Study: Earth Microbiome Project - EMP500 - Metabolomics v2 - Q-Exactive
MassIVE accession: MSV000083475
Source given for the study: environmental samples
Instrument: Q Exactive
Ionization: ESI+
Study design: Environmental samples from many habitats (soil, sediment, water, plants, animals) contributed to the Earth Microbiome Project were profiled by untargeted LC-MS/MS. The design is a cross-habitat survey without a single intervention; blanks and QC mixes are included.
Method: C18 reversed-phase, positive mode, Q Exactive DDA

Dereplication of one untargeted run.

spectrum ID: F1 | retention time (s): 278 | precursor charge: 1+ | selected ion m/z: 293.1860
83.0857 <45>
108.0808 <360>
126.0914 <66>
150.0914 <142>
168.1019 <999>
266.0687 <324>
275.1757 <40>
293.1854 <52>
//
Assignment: Peaks explained: 168.1019 C9H14NO2+, 150.0914 C9H12NO+, 108.0808 C7H10N+. Ion formula C16H25N2O3+; adduct and structure open. Confidence 0.98.

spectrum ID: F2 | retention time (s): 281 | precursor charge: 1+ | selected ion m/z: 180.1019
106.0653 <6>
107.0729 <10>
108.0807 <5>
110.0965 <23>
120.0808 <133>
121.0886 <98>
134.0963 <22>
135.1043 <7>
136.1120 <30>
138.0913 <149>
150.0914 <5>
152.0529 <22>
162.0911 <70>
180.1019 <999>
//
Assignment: Fragments: 162.0911 C10H12NO+, 138.0913 C8H12NO+, 136.1120 C9H14N+, 134.0963 C9H12N+, 120.0808 C8H10N+, 110.0965 C7H12N+. Ion formula C10H14NO2+; adduct and structure open. Confidence 0.99.

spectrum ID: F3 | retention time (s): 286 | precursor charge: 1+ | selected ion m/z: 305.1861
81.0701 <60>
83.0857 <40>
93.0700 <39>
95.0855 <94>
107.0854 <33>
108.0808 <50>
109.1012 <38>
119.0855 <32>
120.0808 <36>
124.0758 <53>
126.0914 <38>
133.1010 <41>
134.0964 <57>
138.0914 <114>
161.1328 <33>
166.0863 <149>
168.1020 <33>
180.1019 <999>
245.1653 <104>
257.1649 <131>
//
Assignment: Peaks explained: 257.1649 C16H21N2O+, 180.1019 C10H14NO2+, 166.0863 C9H12NO2+. Ion formula C17H25N2O3+; adduct and structure open. Confidence 0.98.

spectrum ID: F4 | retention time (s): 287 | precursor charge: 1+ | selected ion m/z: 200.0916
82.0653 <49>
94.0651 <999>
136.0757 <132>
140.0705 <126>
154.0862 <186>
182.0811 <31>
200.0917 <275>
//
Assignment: Fragments: 154.0862 C8H12NO2+, 136.0757 C8H10NO+, 94.0651 C6H8N+. Ion formula C9H14NO4+; adduct and structure open. Confidence 1.00.

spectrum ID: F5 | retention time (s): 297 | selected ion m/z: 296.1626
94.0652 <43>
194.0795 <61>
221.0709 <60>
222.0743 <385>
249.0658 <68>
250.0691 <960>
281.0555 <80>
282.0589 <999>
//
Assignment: No annotation.

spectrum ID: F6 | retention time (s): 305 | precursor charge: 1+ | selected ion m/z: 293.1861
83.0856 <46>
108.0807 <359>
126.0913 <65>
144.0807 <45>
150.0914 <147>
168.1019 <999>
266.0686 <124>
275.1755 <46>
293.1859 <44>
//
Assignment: Assigned ions: 275.1755 C16H23N2O2+, 168.1019 C9H14NO2+, 150.0914 C9H12NO+, 126.0913 C7H12NO+, 108.0807 C7H10N+, 83.0856 C6H11+. Ion formula C16H25N2O3+; adduct and structure open. Confidence 0.98.

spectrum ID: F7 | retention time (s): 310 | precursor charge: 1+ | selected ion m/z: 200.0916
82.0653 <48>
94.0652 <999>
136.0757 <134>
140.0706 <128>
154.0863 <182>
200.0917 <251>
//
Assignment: Assigned ions: 154.0863 C8H12NO2+, 140.0706 C7H10NO2+, 136.0757 C8H10NO+, 94.0652 C6H8N+, 82.0653 C5H8N+. Ion formula C9H14NO4+; adduct and structure open. Confidence 1.00.

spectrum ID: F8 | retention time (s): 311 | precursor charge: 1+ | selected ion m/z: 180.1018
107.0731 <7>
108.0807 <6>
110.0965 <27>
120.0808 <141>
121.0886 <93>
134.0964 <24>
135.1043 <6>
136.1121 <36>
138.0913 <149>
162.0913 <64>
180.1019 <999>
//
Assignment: Ion formula C10H14NO2+; adduct and structure open. Confidence 0.99.

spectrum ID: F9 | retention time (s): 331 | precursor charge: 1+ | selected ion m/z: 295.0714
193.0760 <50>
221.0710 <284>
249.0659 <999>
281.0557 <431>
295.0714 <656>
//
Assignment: Fragments: 281.0557 C15H9N2O4+, 249.0659 C15H9N2O2+. Ion formula C16H11N2O4+; adduct and structure open. Confidence 0.99.

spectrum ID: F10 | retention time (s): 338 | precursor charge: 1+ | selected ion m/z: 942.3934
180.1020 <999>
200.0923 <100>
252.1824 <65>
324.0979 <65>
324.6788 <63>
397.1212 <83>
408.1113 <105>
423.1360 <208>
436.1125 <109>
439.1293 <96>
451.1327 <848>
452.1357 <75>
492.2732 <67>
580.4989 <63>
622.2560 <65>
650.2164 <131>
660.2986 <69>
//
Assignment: Unknown.

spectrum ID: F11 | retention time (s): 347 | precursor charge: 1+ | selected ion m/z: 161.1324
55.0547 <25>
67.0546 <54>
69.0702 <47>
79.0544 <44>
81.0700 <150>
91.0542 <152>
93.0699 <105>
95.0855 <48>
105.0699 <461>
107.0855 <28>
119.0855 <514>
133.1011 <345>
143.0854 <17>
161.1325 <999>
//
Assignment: Ion formula C12H17+; adduct and structure open. Confidence 0.99.

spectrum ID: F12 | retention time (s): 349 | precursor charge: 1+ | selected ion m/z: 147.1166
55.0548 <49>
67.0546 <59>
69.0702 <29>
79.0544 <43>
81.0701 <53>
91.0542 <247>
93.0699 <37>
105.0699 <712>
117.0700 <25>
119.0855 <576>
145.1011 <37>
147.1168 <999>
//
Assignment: Fragment formulas: 119.0855 C9H11+, 105.0699 C8H9+, 91.0542 C7H7+, 67.0546 C5H7+. Ion formula C11H15+; adduct and structure open. Confidence 1.00.
